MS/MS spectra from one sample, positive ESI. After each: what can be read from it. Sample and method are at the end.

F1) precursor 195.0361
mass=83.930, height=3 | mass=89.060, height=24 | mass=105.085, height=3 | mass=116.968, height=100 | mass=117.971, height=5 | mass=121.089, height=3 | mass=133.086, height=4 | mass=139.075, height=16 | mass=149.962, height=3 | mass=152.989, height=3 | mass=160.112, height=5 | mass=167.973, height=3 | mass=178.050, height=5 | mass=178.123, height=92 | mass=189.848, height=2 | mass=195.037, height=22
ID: No annotation. It comes off at 3.8 min.

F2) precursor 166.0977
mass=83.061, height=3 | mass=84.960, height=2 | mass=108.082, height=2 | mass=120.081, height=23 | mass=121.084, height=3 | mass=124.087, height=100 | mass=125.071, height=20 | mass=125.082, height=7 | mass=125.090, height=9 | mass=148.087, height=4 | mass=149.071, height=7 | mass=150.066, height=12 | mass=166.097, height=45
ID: C8H12N3O+; most likely C8H11N3O as [M+H]+. No structure assigned. It comes off at 3.8 min.
Ranked candidates for C8H11N3O [M+H]+: N-(2,5-dimethylpyrimidin-4-yl)acetamide, CC(=O)Nc1nc(C)ncc1C (in silico) (9%) | CC(=O)Nc1cnc(C)nc1C (in silico) (4%) | CC(=O)Nc1nc(C)cnc1C (in silico) (4%) | not listed (83%)
Assigned peaks: 166.097 = precursor | 150.066 = C7H8N3O+ loss of CH4 | 149.071 = C8H9N2O+ loss of NH3 | 125.071 = C6H9N2O+ loss of C2H3N | 124.087 = C6H10N3+ loss of C2H2O

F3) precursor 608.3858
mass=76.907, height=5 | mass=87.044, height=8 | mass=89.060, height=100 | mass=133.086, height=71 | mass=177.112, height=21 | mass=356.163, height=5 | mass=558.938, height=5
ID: HO-PEG13-OH, OCCOCCOCCOCCOCCOCCOCCOCCOCCOCCOCCOCCOCCO; C26H54O14, [M+NH4]+. No standard was run. Likely class: Organooxygen compounds. It comes off at 3.9 min.
Ranked candidates for C26H54O14 [M+NH4]+: HO-PEG13-OH, OCCOCCOCCOCCOCCOCCOCCOCCOCCOCCOCCOCCOCCO (96%) | not listed (4%)
Assigned peaks: 177.112 = C8H17O4+ from *CCOCCOCCOCCO | 133.086 = C6H13O3+ from *CCOCCOCCO | 89.060 = C4H9O2+ from *CCOCCO | 87.044 = C4H7O2+

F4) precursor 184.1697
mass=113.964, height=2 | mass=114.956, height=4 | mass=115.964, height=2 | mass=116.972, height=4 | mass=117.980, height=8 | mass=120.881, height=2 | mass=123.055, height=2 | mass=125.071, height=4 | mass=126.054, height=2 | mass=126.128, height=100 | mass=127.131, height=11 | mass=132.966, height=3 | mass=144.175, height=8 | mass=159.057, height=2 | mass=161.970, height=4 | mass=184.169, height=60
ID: C11H22NO+; most likely C11H21NO as [M+H]+. No structure assigned. It comes off at 3.8 min.
Ranked candidates for C11H21NO [M+H]+: 4-(cyclohexylamino)pentan-2-one, CC(=O)CC(C)NC1CCCCC1 (21%) | not listed (79%)
Assigned peaks: 184.169 = precursor | 126.128 = C8H16N+ loss of C3H6O

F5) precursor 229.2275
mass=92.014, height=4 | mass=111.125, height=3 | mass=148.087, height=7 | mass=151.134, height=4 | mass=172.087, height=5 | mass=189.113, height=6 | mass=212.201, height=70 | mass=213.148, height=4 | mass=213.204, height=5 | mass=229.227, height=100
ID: C13H29N2O+; most likely C13H28N2O as [M+H]+. No structure assigned. It comes off at 4.0 min.
Ranked candidates for C13H28N2O [M+H]+: N-(3-aminopropyl)decanamide, CCCCCCCCCC(=O)NCCCN (12%) | N-(2-aminoethyl)undecanamide, CCCCCCCCCCC(=O)NCCN (6%) | CCCCCCCNC(=O)CCCCCN (in silico) (3%) | not listed (79%)
Assigned peaks: 229.227 = precursor | 212.201 = C13H26NO+ loss of NH3

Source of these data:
Acquired on: Q Exactive
Run type: blank
Method: HILIC positive DDA Q Exactive
Study: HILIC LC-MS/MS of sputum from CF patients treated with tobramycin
Tags: Cystic fibrosis, HILIC, Sputum
Accession: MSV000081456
